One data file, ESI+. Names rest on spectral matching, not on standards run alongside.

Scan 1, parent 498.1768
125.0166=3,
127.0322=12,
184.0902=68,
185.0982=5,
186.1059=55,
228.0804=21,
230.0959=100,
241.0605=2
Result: Not annotated. Elutes at 101 s.

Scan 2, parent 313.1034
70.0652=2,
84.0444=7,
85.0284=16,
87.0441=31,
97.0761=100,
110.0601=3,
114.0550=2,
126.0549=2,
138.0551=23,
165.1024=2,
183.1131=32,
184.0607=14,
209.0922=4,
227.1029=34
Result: Best ion formula, uncertain: C13H17N2O7+. Elutes at 98 s.
Peak assignments: 84.0444 C4H6NO+; 85.0284 C4H5O2+; 87.0441 C4H7O2+; 97.0761 C5H9N2+; 138.0551 C7H8NO2+; 183.1131 C9H15N2O2+; 184.0607 C8H10NO4+; 227.1029 C10H15N2O4+ (C3H2O3 lost)

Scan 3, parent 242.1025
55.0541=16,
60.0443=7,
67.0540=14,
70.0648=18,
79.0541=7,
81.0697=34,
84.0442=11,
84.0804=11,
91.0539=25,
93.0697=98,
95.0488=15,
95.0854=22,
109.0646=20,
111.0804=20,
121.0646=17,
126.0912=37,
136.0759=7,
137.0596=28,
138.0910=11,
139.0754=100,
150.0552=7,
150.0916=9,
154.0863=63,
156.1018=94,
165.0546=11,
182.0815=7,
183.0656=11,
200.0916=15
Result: The ion is C11H16NO5+. Elutes at 99 s.
Peak assignments: 55.0541 C4H7+; 60.0443 C2H6NO+; 67.0540 C5H7+; 70.0648 C4H8N+; 79.0541 C6H7+; 81.0697 C6H9+; 84.0442 C4H6NO+; 84.0804 C5H10N+; 91.0539 C7H7+; 93.0697 C7H9+; 95.0488 C6H7O+; 95.0854 C7H11+; 109.0646 C7H9O+; 111.0804 C7H11O+; 121.0646 C8H9O+; 126.0912 C7H12NO+; 136.0759 C8H10NO+; 137.0596 C8H9O2+; 138.0910 C8H12NO+; 139.0754 C8H11O2+; 150.0552 C8H8NO2+ (C3H8O3 lost); 150.0916 C9H12NO+ (C2H4O4 lost); 154.0863 C8H12NO2+ (C3H4O3 lost); 156.1018 C8H14NO2+ (C3H2O3 lost); 165.0546 C9H9O3+ (C2H7NO2 lost); 182.0815 C9H12NO3+ (C2H4O2 lost); 183.0656 C9H11O4+ (C2H5NO lost); 200.0916 C9H14NO4+ (C2H2O lost)

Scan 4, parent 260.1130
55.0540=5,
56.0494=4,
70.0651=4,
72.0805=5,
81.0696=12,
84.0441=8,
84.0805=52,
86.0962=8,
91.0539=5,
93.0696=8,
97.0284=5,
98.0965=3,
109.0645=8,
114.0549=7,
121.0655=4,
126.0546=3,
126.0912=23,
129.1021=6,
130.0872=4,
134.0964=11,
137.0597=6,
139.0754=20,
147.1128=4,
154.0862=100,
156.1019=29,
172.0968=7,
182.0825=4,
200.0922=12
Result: The ion is C11H18NO6+. Likely class: Carboxylic acids and derivatives. Elutes at 98 s.
Peak assignments: 55.0540 C4H7+; 70.0651 C4H8N+; 72.0805 C4H10N+; 81.0696 C6H9+; 84.0441 C4H6NO+; 84.0805 C5H10N+; 86.0962 C5H12N+; 91.0539 C7H7+; 93.0696 C7H9+; 97.0284 C5H5O2+; 109.0645 C7H9O+; 114.0549 C5H8NO2+; 126.0912 C7H12NO+; 134.0964 C9H12N+; 137.0597 C8H9O2+; 139.0754 C8H11O2+; 154.0862 C8H12NO2+; 156.1019 C8H14NO2+; 172.0968 C8H14NO3+ (C3H4O3 lost); 200.0922 C9H14NO4+ (C2H4O2 lost)

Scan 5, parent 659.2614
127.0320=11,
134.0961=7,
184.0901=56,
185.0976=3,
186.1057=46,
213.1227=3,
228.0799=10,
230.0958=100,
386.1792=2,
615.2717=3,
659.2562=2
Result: No annotation. Elutes at 100 s.

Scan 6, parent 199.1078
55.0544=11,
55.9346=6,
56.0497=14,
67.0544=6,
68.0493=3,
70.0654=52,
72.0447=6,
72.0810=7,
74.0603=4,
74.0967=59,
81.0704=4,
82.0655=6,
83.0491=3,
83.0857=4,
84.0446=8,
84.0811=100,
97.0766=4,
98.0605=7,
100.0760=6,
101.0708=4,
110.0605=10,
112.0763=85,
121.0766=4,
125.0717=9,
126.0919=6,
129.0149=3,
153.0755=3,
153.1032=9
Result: The ion is C9H15N2O3+. Elutes at 90 s.
Peak assignments: 55.0544 C4H7+; 56.0497 C3H6N+; 67.0544 C5H7+; 70.0654 C4H8N+; 72.0447 C3H6NO+; 72.0810 C4H10N+; 74.0603 C3H8NO+; 74.0967 C4H12N+; 81.0704 C6H9+; 82.0655 C5H8N+; 84.0446 C4H6NO+; 84.0811 C5H10N+; 98.0605 C5H8NO+; 100.0760 C5H10NO+ (C4H5NO2 lost); 110.0605 C6H8NO+ (C3H7NO2 lost); 112.0763 C6H10NO+ (C3H5NO2 lost); 125.0717 C6H9N2O+ (C3H6O2 lost); 126.0919 C7H12NO+ (C2H3NO2 lost)

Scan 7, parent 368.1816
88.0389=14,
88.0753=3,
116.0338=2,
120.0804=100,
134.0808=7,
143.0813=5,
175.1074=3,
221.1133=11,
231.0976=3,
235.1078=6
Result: Ion C17H26N3O6+, likely [M+H]+ of C17H25N3O6; structure open. Elutes at 92 s.
Peak assignments: 88.0389 C3H6NO2+; 120.0804 C8H10N+; 134.0808 C5H12NO3+; 143.0813 C6H11N2O2+; 221.1133 C8H17N2O5+; 235.1078 C12H15N2O3+

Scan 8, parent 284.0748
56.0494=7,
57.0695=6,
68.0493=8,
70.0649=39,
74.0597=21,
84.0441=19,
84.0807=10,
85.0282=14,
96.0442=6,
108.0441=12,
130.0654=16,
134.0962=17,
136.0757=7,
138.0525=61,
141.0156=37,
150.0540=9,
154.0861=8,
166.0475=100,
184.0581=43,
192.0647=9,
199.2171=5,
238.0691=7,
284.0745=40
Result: Ion C10H15NNaO7+, likely [M+Na]+ of C10H15NO7; structure open. Likely class: Carboxylic acids and derivatives. Elutes at 92 s.
Ranked candidates for C10H15NO7 [M+Na]+: 2-(3-carboxypropanoylamino)hexanedioic acid, O=C(O)CCCC(NC(=O)CCC(=O)O)C(=O)O (0.49); CC(=O)NC(CCOC(=O)CCC(=O)O)C(=O)O (in silico) (0.04); none of these (0.47)
Peak assignments: 56.0494 C3H6N+; 57.0695 C4H9+; 68.0493 C4H6N+; 70.0649 C4H8N+; 74.0597 C3H8NO+; 84.0441 C4H6NO+; 84.0807 C5H10N+; 85.0282 C4H5O2+; 96.0442 C5H6NO+; 108.0441 C6H6NO+; 130.0654 C9H8N+; 136.0757 C8H10NO+; 138.0525 C5H9NNaO2+; 141.0156 C4H6NaO4+; 150.0540 C8H8NO2+; 154.0861 C8H12NO2+; 166.0475 C6H9NNaO3+; 184.0581 C6H11NNaO4+; 192.0647 C10H10NO3+ (H5NaO4 lost); 238.0691 C9H13NNaO5+ (CH2O2 lost); 284.0745 C10H15NNaO7+ precursor

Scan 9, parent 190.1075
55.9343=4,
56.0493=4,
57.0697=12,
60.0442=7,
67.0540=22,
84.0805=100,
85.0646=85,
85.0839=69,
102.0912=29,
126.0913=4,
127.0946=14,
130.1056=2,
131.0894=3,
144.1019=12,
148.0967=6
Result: The ion is C8H16NO4+. Elutes at 94 s.
Peak assignments: 57.0697 C4H9+; 60.0442 C2H6NO+; 67.0540 C5H7+; 84.0805 C5H10N+; 85.0646 C5H9O+; 102.0912 C5H12NO+ (C3H4O3 lost); 126.0913 C7H12NO+ (CH2O2 + H2O lost); 144.1019 C7H14NO2+ (CH2O2 lost); 148.0967 C6H14NO3+ (C2H2O lost)

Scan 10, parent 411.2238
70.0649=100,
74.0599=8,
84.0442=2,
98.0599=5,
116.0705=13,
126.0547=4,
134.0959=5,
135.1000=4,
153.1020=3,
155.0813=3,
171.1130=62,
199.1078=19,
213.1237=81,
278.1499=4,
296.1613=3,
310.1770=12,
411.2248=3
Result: Ion C19H31N4O6+, likely [M+H]+ of C19H30N4O6; structure open. Elutes at 98 s.
Ranked candidates for C19H30N4O6 [M+H]+: CC(O)C(N)C(=O)N1CCCC1C(=O)N1CCCC1C(=O)N1CCCC1C(=O)O (in silico) (0.22); none of these (0.78)
Peak assignments: 70.0649 C4H8N+; 74.0599 C3H8NO+; 98.0599 C5H8NO+; 116.0705 C5H10NO2+; 134.0959 C9H12N+; 171.1130 C8H15N2O2+; 199.1078 C9H15N2O3+; 213.1237 C10H17N2O3+; 278.1499 C14H20N3O3+; 411.2248 C19H31N4O6+ precursor

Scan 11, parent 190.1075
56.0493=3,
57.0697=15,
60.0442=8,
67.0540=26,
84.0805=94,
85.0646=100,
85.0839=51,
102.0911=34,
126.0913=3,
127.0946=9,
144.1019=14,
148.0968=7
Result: The ion is C8H16NO4+. Elutes at 90 s.
Peak assignments: 57.0697 C4H9+; 60.0442 C2H6NO+; 67.0540 C5H7+; 84.0805 C5H10N+; 85.0646 C5H9O+; 102.0911 C5H12NO+ (C3H4O3 lost); 144.1019 C7H14NO2+ (CH2O2 lost); 148.0968 C6H14NO3+ (C2H2O lost)

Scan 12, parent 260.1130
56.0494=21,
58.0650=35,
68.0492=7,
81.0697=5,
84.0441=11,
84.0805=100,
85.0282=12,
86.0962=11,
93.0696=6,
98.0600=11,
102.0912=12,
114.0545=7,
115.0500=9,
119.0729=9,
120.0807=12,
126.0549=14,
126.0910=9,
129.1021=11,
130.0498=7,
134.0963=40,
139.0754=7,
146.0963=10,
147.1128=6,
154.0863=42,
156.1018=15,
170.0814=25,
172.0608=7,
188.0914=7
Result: The ion is C11H18NO6+. Elutes at 94 s.
Peak assignments: 56.0494 C3H6N+; 58.0650 C3H8N+; 68.0492 C4H6N+; 81.0697 C6H9+; 84.0441 C4H6NO+; 84.0805 C5H10N+; 85.0282 C4H5O2+; 86.0962 C5H12N+; 93.0696 C7H9+; 98.0600 C5H8NO+; 102.0912 C5H12NO+; 114.0545 C5H8NO2+; 120.0807 C8H10N+; 126.0549 C6H8NO2+; 126.0910 C7H12NO+; 130.0498 C5H8NO3+; 134.0963 C9H12N+; 139.0754 C8H11O2+; 146.0963 C10H12N+; 154.0863 C8H12NO2+; 156.1018 C8H14NO2+; 170.0814 C8H12NO3+ (C3H6O3 lost); 172.0608 C7H10NO4+ (C4H8O2 lost); 188.0914 C8H14NO4+ (C3H4O2 lost)

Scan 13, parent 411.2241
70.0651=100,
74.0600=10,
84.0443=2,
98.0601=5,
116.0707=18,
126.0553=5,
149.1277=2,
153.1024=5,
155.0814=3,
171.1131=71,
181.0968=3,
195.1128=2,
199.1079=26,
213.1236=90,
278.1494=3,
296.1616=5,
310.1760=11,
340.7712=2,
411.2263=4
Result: Ion C19H31N4O6+, likely [M+H]+ of C19H30N4O6; structure open. Elutes at 90 s.
Ranked candidates for C19H30N4O6 [M+H]+: CC(O)C(N)C(=O)N1CCCC1C(=O)N1CCCC1C(=O)N1CCCC1C(=O)O (in silico) (0.22); none of these (0.78)
Peak assignments: 70.0651 C4H8N+; 74.0600 C3H8NO+; 98.0601 C5H8NO+; 116.0707 C5H10NO2+; 126.0553 C6H8NO2+; 153.1024 C8H13N2O+; 171.1131 C8H15N2O2+; 199.1079 C9H15N2O3+; 213.1236 C10H17N2O3+; 310.1760 C15H24N3O4+; 411.2263 C19H31N4O6+ precursor

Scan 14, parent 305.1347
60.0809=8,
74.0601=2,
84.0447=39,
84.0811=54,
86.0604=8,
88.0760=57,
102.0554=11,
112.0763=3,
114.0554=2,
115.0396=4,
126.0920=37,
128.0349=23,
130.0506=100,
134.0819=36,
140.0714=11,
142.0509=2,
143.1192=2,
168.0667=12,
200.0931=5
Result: Ion C12H21N2O7+, likely [M+H]+ of C12H20N2O7; structure open. Elutes at 98 s.
Peak assignments: 60.0809 C3H10N+; 84.0447 C4H6NO+; 84.0811 C5H10N+; 86.0604 C4H8NO+; 88.0760 C4H10NO+; 102.0554 C4H8NO2+; 115.0396 C5H7O3+; 126.0920 C7H12NO+; 128.0349 C5H6NO3+; 130.0506 C5H8NO3+; 134.0819 C5H12NO3+; 140.0714 C7H10NO2+

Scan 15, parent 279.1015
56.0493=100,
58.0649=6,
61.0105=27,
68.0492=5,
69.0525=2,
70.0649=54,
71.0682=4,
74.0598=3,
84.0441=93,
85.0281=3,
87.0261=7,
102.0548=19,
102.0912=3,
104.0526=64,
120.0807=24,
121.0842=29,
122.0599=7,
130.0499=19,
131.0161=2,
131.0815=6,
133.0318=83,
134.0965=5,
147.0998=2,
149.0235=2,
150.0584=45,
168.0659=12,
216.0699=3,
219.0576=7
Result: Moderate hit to gamma-Glutamylmethionine, C(=O)(O)C(CCSC)NC(=O)CCC(N)C(=O)O; C10H18N2O5S as [M+H]+. The formula is firmer than the structure. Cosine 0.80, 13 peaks. Elutes at 94 s.
Peak assignments: 56.0493 C3H6N+; 61.0105 C2H5S+; 84.0441 C4H6NO+; 87.0261 C4H7S+; 102.0548 C4H8NO2+; 104.0526 C4H10NS+; 122.0599 C7H8NO+; 130.0499 C5H8NO3+; 133.0318 C5H9O2S+; 149.0235 C8H5O3+; 150.0584 C5H12NO2S+; 168.0659 C8H10NO3+

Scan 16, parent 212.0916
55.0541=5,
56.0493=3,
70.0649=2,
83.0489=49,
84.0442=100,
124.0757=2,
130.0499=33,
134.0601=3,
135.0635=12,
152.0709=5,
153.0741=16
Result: The ion is C10H14NO4+. Likely class: Carboxylic acids and derivatives. Elutes at 84 s.
Peak assignments: 55.0541 C4H7+; 83.0489 C5H7O+; 84.0442 C4H6NO+; 130.0499 C5H8NO3+ (C5H6O lost); 152.0709 C8H10NO2+ (C2H4O2 lost)

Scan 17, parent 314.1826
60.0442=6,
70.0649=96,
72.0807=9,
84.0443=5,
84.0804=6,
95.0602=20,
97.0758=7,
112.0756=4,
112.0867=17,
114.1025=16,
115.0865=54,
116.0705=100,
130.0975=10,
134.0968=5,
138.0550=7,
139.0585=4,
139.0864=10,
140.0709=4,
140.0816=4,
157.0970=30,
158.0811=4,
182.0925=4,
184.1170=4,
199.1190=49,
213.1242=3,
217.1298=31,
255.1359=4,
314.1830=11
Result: Ion C13H24N5O4+, likely [M+H]+ of C13H23N5O4; structure open. Elutes at 89 s.
Ranked candidates for C13H23N5O4 [M+H]+: CC(=O)NC(CCCNC(=N)N)C(=O)N1CCCC1C(=O)O (in silico) (0.21); none of these (0.79)
Peak assignments: 60.0442 C2H6NO+; 70.0649 C4H8N+; 72.0807 C4H10N+; 84.0443 C4H6NO+; 84.0804 C5H10N+; 95.0602 C5H7N2+; 97.0758 C5H9N2+; 112.0756 C6H10NO+; 112.0867 C5H10N3+; 114.1025 C5H12N3+; 115.0865 C5H11N2O+; 116.0705 C5H10NO2+; 130.0975 C5H12N3O+; 134.0968 C9H12N+; 138.0550 C7H8NO2+; 139.0864 C7H11N2O+; 140.0709 C7H10NO2+; 157.0970 C7H13N2O2+; 158.0811 C7H12NO3+; 182.0925 C8H12N3O2+; 199.1190 C8H15N4O2+; 217.1298 C8H17N4O3+ (C5H7NO lost); 314.1830 C13H24N5O4+ precursor

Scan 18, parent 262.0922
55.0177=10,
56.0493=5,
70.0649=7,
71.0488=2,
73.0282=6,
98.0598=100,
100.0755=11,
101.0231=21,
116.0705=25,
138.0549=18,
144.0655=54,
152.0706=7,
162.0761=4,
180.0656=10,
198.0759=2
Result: The ion is C10H16NO7+. Elutes at 91 s.
Peak assignments: 55.0177 C3H3O+; 56.0493 C3H6N+; 70.0649 C4H8N+; 73.0282 C3H5O2+; 98.0598 C5H8NO+; 100.0755 C5H10NO+; 101.0231 C4H5O3+; 116.0705 C5H10NO2+; 138.0549 C7H8NO2+; 144.0655 C6H10NO3+; 152.0706 C8H10NO2+; 162.0761 C6H12NO4+; 180.0656 C9H10NO3+ (CH6O4 lost)

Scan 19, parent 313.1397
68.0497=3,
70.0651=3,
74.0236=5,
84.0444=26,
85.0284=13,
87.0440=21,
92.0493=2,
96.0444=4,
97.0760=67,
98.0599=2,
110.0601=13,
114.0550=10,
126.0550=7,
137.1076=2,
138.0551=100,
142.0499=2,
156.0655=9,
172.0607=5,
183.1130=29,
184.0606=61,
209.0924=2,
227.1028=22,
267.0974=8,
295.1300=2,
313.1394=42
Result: The ion is C14H21N2O6+. Elutes at 96 s.
Peak assignments: 74.0236 C2H4NO2+; 84.0444 C4H6NO+; 85.0284 C4H5O2+; 87.0440 C4H7O2+; 97.0760 C5H9N2+; 110.0601 C6H8NO+; 114.0550 C5H8NO2+; 126.0550 C6H8NO2+; 138.0551 C7H8NO2+; 156.0655 C7H10NO3+; 172.0607 C7H10NO4+; 183.1130 C9H15N2O2+; 184.0606 C8H10NO4+; 227.1028 C10H15N2O4+ (C4H6O2 lost); 267.0974 C12H15N2O5+ (C2H6O lost); 313.1394 C14H21N2O6+ precursor

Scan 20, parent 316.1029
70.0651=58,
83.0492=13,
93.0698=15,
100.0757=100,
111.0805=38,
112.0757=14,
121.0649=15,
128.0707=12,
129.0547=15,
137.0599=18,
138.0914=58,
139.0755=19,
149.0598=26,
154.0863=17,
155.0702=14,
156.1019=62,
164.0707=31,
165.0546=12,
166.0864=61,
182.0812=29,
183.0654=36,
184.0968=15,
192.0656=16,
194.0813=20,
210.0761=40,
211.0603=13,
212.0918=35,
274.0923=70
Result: The ion is C13H18NO8+. Elutes at 86 s.
Peak assignments: 70.0651 C4H8N+; 83.0492 C5H7O+; 93.0698 C7H9+; 100.0757 C5H10NO+; 111.0805 C7H11O+; 112.0757 C6H10NO+; 121.0649 C8H9O+; 128.0707 C6H10NO2+; 129.0547 C6H9O3+; 137.0599 C8H9O2+; 138.0914 C8H12NO+; 139.0755 C8H11O2+; 149.0598 C9H9O2+; 154.0863 C8H12NO2+; 155.0702 C8H11O3+; 156.1019 C8H14NO2+; 164.0707 C9H10NO2+; 165.0546 C9H9O3+; 166.0864 C9H12NO2+; 182.0812 C9H12NO3+; 183.0654 C9H11O4+; 184.0968 C9H14NO3+; 192.0656 C10H10NO3+; 194.0813 C10H12NO3+; 210.0761 C10H12NO4+; 211.0603 C10H11O5+; 212.0918 C10H14NO4+; 274.0923 C11H16NO7+ (C2H2O lost)

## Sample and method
Organism: Amycolatopsis japonicum
Acquired on: Orbitrap ID-X
Study design: Spatial metabolomics of Amycolatopsis japonicum on agar plates interacting with different soil bacterial strains. The design compares a strain with a deletion of the EDDS biosynthesis gene with a strain of Sp44 as interaction partners, sampled at several positions on the plate.
Preparation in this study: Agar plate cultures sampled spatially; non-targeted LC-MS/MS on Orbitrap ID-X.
Genotype: EDDS gene deletion mutant
Setting: agar plate
Dataset: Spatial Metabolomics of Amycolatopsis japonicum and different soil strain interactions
